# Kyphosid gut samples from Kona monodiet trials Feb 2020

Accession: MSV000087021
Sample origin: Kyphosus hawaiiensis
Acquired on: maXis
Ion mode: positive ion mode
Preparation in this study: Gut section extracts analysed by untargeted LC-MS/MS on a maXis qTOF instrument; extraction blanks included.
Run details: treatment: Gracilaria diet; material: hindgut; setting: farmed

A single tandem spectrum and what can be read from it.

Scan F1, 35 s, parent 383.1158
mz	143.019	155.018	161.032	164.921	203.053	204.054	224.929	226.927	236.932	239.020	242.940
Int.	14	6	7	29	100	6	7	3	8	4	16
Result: Composition C12H24NaO12+; not identified further.
Peak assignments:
  203.053 C6H12NaO6+ (loss of C6H12O6)
  143.019 C2H7O7+
